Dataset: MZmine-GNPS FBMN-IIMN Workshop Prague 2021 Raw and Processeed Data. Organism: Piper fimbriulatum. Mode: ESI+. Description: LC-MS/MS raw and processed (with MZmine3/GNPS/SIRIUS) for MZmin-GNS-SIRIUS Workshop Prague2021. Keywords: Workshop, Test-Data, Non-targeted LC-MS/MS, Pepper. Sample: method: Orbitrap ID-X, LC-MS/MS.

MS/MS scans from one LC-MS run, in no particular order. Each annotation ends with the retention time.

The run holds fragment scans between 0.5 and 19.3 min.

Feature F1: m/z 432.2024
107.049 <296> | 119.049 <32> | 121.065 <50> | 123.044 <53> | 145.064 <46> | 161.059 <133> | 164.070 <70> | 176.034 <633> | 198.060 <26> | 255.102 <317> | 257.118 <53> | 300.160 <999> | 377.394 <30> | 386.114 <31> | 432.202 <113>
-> Tentative composition C23H30NO7+. Class: Isoquinolines and derivatives. Estimated probability 0.82. RT = 2.3 min.
Fragment ions: m/z 107.049 C7H7O+; m/z 121.065 C8H9O+; m/z 123.044 C7H7O2+; m/z 145.064 C10H9O+; m/z 161.059 C10H9O2+; m/z 164.070 C9H10NO2+; m/z 176.034 C9H6NO3+; m/z 255.102 C16H15O3+; m/z 300.160 C18H22NO3+; m/z 432.202 precursor

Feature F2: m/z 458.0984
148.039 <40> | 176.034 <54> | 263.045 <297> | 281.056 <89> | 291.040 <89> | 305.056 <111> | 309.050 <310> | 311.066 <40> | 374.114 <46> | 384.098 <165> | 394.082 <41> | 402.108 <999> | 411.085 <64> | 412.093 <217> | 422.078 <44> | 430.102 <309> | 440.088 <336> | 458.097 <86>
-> C24H16N3O7+ fits the precursor and fragments; [M+H]+ of C24H15N3O7. Structure not assigned. RT = 2.5 min.
Fragment ions: m/z 148.039 C8H6NO2+; m/z 176.034 C9H6NO3+; m/z 281.056 C15H9N2O4+; m/z 305.056 C17H9N2O4+; m/z 309.050 C16H9N2O5+; m/z 311.066 C16H11N2O5+; m/z 374.114 C21H16N3O4+ loss of C3O3; m/z 384.098 C22H14N3O4+ loss of C2H2O3; m/z 394.082 C23H12N3O4+ loss of CH2O2 + H2O; m/z 402.108 C22H16N3O5+ loss of C2O2; m/z 412.093 C23H14N3O5+ loss of CH2O2; m/z 430.102 C23H16N3O6+ loss of CO; m/z 440.088 C24H14N3O6+ loss of H2O; m/z 458.097 precursor

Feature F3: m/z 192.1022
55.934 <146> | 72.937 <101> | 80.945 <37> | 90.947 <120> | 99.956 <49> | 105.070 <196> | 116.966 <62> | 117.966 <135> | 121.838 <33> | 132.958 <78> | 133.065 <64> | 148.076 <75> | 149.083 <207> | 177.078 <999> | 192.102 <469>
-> Ion formula C11H14NO2+; adduct and structure open. Estimated probability 0.99. RT = 2.4 min.
Fragment ions: m/z 105.070 C8H9+ loss of C3H5NO2; m/z 133.065 C9H9O+ loss of C2H5NO; m/z 148.076 C9H10NO+ loss of C2H4O; m/z 149.083 C9H11NO+•; m/z 177.078 C10H11NO2+•; m/z 192.102 precursor

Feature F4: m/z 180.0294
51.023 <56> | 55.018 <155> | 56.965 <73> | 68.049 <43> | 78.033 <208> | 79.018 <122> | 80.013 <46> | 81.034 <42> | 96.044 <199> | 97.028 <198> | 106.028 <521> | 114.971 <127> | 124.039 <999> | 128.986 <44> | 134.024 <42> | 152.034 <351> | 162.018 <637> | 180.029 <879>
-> C8H6NO4+; most likely C8H5NO4 as [M+H]+. No structure assigned. Estimated probability 0.79. RT = 2.3 min.
Fragment ions: m/z 51.023 C4H3+; m/z 55.018 C3H3O+; m/z 78.033 C5H4N+; m/z 79.018 C5H3O+; m/z 80.013 C4H2NO+; m/z 81.034 C5H5O+ loss of C3HNO3; m/z 96.044 C5H6NO+ loss of C3O3; m/z 97.028 C5H5O2+ loss of C3HNO2; m/z 106.028 C6H4NO+ loss of C2H2O3; m/z 124.039 C6H6NO2+ loss of C2O2; m/z 134.024 C7H4NO2+ loss of CH2O2; m/z 152.034 C7H6NO3+ loss of CO; m/z 180.029 precursor
Possible structures for C8H5NO4 [M+H]+ (probability): 4,5-dihydroxy-1H-indole-2,3-dione, O=C1Nc2ccc(O)c(O)c2C1=O, p=0.07; 5,7-dihydroxy-1H-indole-2,3-dione, O=C1Nc2c(O)cc(O)cc2C1=O, p=0.04; none of these, p=0.89

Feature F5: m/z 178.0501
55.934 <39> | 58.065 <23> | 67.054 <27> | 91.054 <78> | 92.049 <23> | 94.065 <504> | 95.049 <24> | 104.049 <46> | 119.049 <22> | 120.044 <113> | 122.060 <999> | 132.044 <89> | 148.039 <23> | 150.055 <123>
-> Ion formula C9H8NO3+; adduct and structure open. Estimated probability 1.00. RT = 3.1 min.
Fragment ions: m/z 91.054 C7H7+ loss of C2HNO3; m/z 94.065 C6H8N+ loss of C3O3; m/z 104.049 C7H6N+ loss of C2H2O3; m/z 120.044 C7H6NO+ loss of C2H2O2; m/z 122.060 C7H8NO+ loss of C2O2; m/z 132.044 C8H6NO+ loss of CH2O2; m/z 150.055 C8H8NO2+ loss of CO

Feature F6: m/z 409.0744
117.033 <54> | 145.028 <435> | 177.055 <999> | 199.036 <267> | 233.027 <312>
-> [M+Na]+ of C16H18O11: O-Feruloylgalactaric acid, COc1cc(C=CC(=O)OC(C(=O)O)C(O)C(O)C(O)C(=O)O)ccc1O, or an isomer much like it. Class: Organooxygen compounds. Estimated probability 0.97. RT = 2.7 min.
Fragment ions: m/z 117.033 C8H5O+; m/z 145.028 C9H5O2+; m/z 177.055 C10H9O3+; m/z 199.036 C10H8NaO3+; m/z 233.027 C6H10NaO8+
Possible structures for C16H18O11 [M+Na]+ (probability): O-Feruloylgalactaric acid, COc1cc(C=CC(=O)OC(C(=O)O)C(O)C(O)C(O)C(=O)O)ccc1O, p=0.42; none of these, p=0.58

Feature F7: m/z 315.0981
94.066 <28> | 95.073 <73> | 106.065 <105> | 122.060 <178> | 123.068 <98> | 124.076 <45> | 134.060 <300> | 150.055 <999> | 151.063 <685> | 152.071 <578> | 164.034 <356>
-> Formula only (level 4): C16H14N2O5, [M+H]+. RT = 2.8 min.
Fragment ions: m/z 106.065 C7H8N+; m/z 122.060 C7H8NO+; m/z 124.076 C7H10NO+; m/z 134.060 C8H8NO+; m/z 150.055 C8H8NO2+; m/z 151.063 C8H9NO2+•; m/z 152.071 C8H10NO2+; m/z 164.034 C8H6NO3+

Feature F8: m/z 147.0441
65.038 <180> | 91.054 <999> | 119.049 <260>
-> Ion formula C9H7O2+; adduct and structure open. Estimated probability 1.00. RT = 2.2 min.
Fragment ions: m/z 65.038 C5H5+ loss of C4H2O2; m/z 91.054 C7H7+ loss of C2O2; m/z 119.049 C8H7O+ loss of CO

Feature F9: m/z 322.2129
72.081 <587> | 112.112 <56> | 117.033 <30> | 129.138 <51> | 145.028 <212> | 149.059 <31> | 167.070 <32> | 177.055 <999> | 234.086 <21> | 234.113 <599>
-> C17H28N3O3+; most likely C17H27N3O3 as [M+H]+. No structure assigned. Estimated probability 0.97. RT = 2.2 min.
Fragment ions: m/z 72.081 C4H10N+; m/z 112.112 C7H14N+; m/z 129.138 C7H17N2+; m/z 145.028 C9H5O2+; m/z 177.055 C10H9O3+; m/z 234.113 C13H16NO3+ loss of C4H12N2
Possible structures for C17H27N3O3 [M+H]+ (probability): COc1cc(C=CC(=O)NCCCNCCCCN)ccc1O (in silico), p=0.18; COc1cc(C=CC(=O)NCCCCNCCCN)ccc1O, p=0.16; none of these, p=0.66

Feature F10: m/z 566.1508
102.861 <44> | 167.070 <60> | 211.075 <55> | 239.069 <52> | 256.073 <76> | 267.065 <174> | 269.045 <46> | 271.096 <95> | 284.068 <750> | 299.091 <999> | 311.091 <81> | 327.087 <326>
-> The ion is best explained as C25H28NO14+. RT = 2.7 min.
Fragment ions: m/z 167.070 C9H11O3+; m/z 211.075 C14H11O2+; m/z 239.069 C15H11O3+; m/z 267.065 C16H11O4+; m/z 271.096 C16H15O4+; m/z 284.068 C16H12O5+•; m/z 299.091 C17H15O5+; m/z 311.091 C18H15O5+; m/z 327.087 C18H15O6+

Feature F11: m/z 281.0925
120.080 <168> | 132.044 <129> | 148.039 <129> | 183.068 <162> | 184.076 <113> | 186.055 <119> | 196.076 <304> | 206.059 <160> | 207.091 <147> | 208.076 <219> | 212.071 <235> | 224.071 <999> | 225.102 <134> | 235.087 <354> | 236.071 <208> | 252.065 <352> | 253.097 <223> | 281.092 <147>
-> Tentative composition C16H13N2O3+. Estimated probability 0.83. RT = 3.1 min.
Fragment ions: m/z 132.044 C8H6NO+; m/z 148.039 C8H6NO2+; m/z 183.068 C12H9NO+•; m/z 184.076 C12H10NO+ loss of C4H3NO2; m/z 186.055 C11H8NO2+ loss of C5H5NO; m/z 196.076 C13H10NO+ loss of C3H3NO2; m/z 206.059 C14H8NO+ loss of C2H5NO2; m/z 207.091 C14H11N2+ loss of C2H2O3; m/z 208.076 C14H10NO+ loss of C2H3NO2; m/z 212.071 C13H10NO2+ loss of C3H3NO; m/z 224.071 C14H10NO2+ loss of C2H3NO; m/z 225.102 C14H13N2O+ loss of C2O2; m/z 235.087 C15H11N2O+ loss of CH2O2; m/z 236.071 C15H10NO2+ loss of CH3NO; m/z 252.065 C15H10NO3+ loss of CH3N; m/z 253.097 C15H13N2O2+ loss of CO; m/z 281.092 precursor

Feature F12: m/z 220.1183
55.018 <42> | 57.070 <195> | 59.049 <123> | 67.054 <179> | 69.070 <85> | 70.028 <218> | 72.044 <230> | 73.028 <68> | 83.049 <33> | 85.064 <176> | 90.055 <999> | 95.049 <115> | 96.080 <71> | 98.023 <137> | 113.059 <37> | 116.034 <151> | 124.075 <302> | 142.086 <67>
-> Putatively pantothenic acid (C9H17NO5, [M+H]+): CC(C)(CO)C(O)C(=O)NCCC(=O)O. Class: Organic oxygen compounds > Organooxygen compounds. RT = 2.2 min.
Fragment ions: m/z 55.018 C3H3O+; m/z 57.070 C4H9+; m/z 59.049 C3H7O+; m/z 67.054 C5H7+; m/z 69.070 C5H9+; m/z 70.028 C3H4NO+; m/z 72.044 C3H6NO+; m/z 73.028 C3H5O2+; m/z 83.049 C5H7O+; m/z 85.064 C5H9O+; m/z 90.055 C3H8NO2+; m/z 95.049 C6H7O+; m/z 96.080 C6H10N+; m/z 98.023 C4H4NO2+; m/z 113.059 C6H9O2+; m/z 116.034 C4H6NO3+; m/z 124.075 C7H10NO+ loss of C2H8O4; m/z 142.086 C7H12NO2+ loss of C2H6O3

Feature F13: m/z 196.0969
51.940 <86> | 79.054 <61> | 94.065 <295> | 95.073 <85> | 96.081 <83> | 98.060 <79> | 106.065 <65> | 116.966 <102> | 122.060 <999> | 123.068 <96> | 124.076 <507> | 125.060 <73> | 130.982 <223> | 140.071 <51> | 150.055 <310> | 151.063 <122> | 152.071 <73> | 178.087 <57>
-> Ion formula C10H14NO3+; adduct and structure open. Estimated probability 0.99. RT = 2.7 min.
Fragment ions: m/z 79.054 C6H7+; m/z 94.065 C6H8N+; m/z 96.081 C6H10N+; m/z 98.060 C5H8NO+ loss of C5H6O2; m/z 106.065 C7H8N+ loss of C3H6O3; m/z 122.060 C7H8NO+ loss of C3H6O2; m/z 124.076 C7H10NO+ loss of C3H4O2; m/z 125.060 C7H9O2+ loss of C3H5NO; m/z 140.071 C7H10NO2+ loss of C3H4O; m/z 150.055 C8H8NO2+ loss of C2H6O; m/z 151.063 C8H9NO2+•; m/z 152.071 C8H10NO2+ loss of C2H4O; m/z 178.087 C10H12NO2+ loss of H2O
Possible structures for C10H13NO3 [M+H]+ (probability): 1-ethoxy-6-methyl-1,3-dihydrofuro[3,4-c]pyridin-7-ol, CCOC1OCc2cnc(C)c(O)c21, p=0.10; none of these, p=0.90

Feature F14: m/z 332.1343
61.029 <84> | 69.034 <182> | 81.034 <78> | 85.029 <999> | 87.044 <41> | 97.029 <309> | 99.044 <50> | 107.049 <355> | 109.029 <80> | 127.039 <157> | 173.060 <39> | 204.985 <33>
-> C14H22NO8+; most likely C14H18O8 as [M+NH4]+. No structure assigned. Class: Organooxygen compounds. Estimated probability 0.97. RT = 2.4 min.
Fragment ions: m/z 61.029 C2H5O2+; m/z 69.034 C4H5O+; m/z 81.034 C5H5O+; m/z 85.029 C4H5O2+; m/z 87.044 C4H7O2+; m/z 97.029 C5H5O2+; m/z 99.044 C5H7O2+; m/z 107.049 C7H7O+; m/z 109.029 C6H5O2+; m/z 127.039 C6H7O3+
Possible structures for C14H18O8 [M+NH4]+ (probability): O=C(O)Cc1ccc(OC2OC(CO)C(O)C(O)C2O)cc1, p=0.14; 2-Hydroxyphenylacetic acid O-b-glucoside, O=C(O)Cc1ccccc1OC1OC(CO)C(O)C(O)C1O, p=0.03; none of these, p=0.83

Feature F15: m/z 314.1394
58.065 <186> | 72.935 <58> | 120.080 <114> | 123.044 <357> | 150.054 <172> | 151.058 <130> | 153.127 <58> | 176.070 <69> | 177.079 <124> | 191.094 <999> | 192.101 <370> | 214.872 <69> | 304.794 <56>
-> Tentative composition C18H20NO4+. Estimated probability 0.77. RT = 2.9 min.
Fragment ions: m/z 58.065 C3H8N+; m/z 120.080 C8H10N+; m/z 123.044 C7H7O2+; m/z 150.054 C8H8NO2+; m/z 176.070 C10H10NO2+; m/z 177.079 C10H11NO2+•; m/z 191.094 C11H13NO2+•; m/z 192.101 C11H14NO2+

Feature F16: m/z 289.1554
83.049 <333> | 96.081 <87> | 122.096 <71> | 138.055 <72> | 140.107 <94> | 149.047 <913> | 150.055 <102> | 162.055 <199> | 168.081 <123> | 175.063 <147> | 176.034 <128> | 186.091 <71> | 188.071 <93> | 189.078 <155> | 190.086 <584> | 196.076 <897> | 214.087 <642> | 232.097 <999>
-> C16H21N2O3+; most likely C16H20N2O3 as [M+H]+. No structure assigned. Estimated probability 0.96. RT = 2.4 min.
Fragment ions: m/z 83.049 C5H7O+; m/z 96.081 C6H10N+; m/z 122.096 C8H12N+; m/z 138.055 C7H8NO2+; m/z 140.107 C8H14NO+; m/z 149.047 C8H7NO2+•; m/z 150.055 C8H8NO2+; m/z 162.055 C9H8NO2+; m/z 168.081 C12H10N+; m/z 175.063 C10H9NO2+•; m/z 176.034 C9H6NO3+; m/z 186.091 C12H12NO+; m/z 188.071 C11H10NO2+; m/z 189.078 C11H11NO2+•; m/z 190.086 C11H12NO2+ loss of C5H9NO; m/z 196.076 C13H10NO+ loss of C3H11NO2; m/z 214.087 C13H12NO2+ loss of C3H9NO; m/z 232.097 C13H14NO3+ loss of C3H7N

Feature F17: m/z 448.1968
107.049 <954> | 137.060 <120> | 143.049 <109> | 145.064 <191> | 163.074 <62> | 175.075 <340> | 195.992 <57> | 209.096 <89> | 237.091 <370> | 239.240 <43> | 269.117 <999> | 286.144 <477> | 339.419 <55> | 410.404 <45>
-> Ion formula C23H30NO8+; adduct and structure open. Class: Isoquinolines and derivatives. Estimated probability 1.00. RT = 2.8 min.
Fragment ions: m/z 107.049 C7H7O+; m/z 137.060 C8H9O2+; m/z 143.049 C10H7O+; m/z 145.064 C10H9O+; m/z 175.075 C11H11O2+; m/z 209.096 C15H13O+; m/z 237.091 C16H13O2+; m/z 269.117 C17H17O3+; m/z 286.144 C17H20NO3+

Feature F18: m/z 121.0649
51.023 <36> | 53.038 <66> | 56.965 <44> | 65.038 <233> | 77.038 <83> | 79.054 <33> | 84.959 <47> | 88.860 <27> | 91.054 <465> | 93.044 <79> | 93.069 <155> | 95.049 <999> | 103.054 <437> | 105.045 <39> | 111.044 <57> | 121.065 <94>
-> Ion formula C8H9O+; adduct and structure open. Estimated probability 1.00. RT = 2.4 min.
Fragment ions: m/z 53.038 C4H5+ loss of C4H4O; m/z 65.038 C5H5+ loss of C3H4O; m/z 77.038 C6H5+ loss of C2H4O; m/z 91.054 C7H7+ loss of CH2O; m/z 93.069 C7H9+ loss of CO; m/z 95.049 C6H7O+ loss of C2H2; m/z 103.054 C8H7+ loss of H2O; m/z 121.065 precursor

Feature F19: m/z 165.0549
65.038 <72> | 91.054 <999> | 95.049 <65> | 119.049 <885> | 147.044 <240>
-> Ion formula C9H9O3+; adduct and structure open. Class: Cinnamic acids and derivatives. Estimated probability 1.00. RT = 2.2 min.
Fragment ions: m/z 65.038 C5H5+; m/z 91.054 C7H7+ loss of C2H2O3; m/z 95.049 C6H7O+ loss of C3H2O2; m/z 119.049 C8H7O+ loss of CH2O2; m/z 147.044 C9H7O2+ loss of H2O

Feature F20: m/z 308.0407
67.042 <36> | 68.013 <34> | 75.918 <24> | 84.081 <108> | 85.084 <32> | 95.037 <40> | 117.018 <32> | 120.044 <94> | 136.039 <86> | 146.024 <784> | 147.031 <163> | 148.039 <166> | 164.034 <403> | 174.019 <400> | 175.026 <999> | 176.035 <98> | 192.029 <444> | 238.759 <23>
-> Level 4: C13H10NO8+. RT = 3.0 min.
Fragment ions: m/z 120.044 C7H6NO+; m/z 136.039 C7H6NO2+; m/z 147.031 C8H5NO2+•; m/z 148.039 C8H6NO2+; m/z 164.034 C8H6NO3+; m/z 175.026 C9H5NO3+•; m/z 176.035 C9H6NO3+; m/z 192.029 C9H6NO4+

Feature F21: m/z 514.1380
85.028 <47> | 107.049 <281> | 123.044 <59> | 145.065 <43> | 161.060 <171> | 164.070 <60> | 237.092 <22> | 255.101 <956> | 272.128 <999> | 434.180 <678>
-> C22H28NO11S+; most likely C22H27NO11S as [M+H]+. No structure assigned. Estimated probability 0.99. RT = 2.2 min.
Fragment ions: m/z 85.028 C4H5O2+; m/z 107.049 C7H7O+; m/z 123.044 C7H7O2+; m/z 145.065 C10H9O+; m/z 161.060 C10H9O2+; m/z 164.070 C9H10NO2+; m/z 255.101 C16H15O3+; m/z 272.128 C16H18NO3+; m/z 434.180 C22H28NO8+ loss of SO3
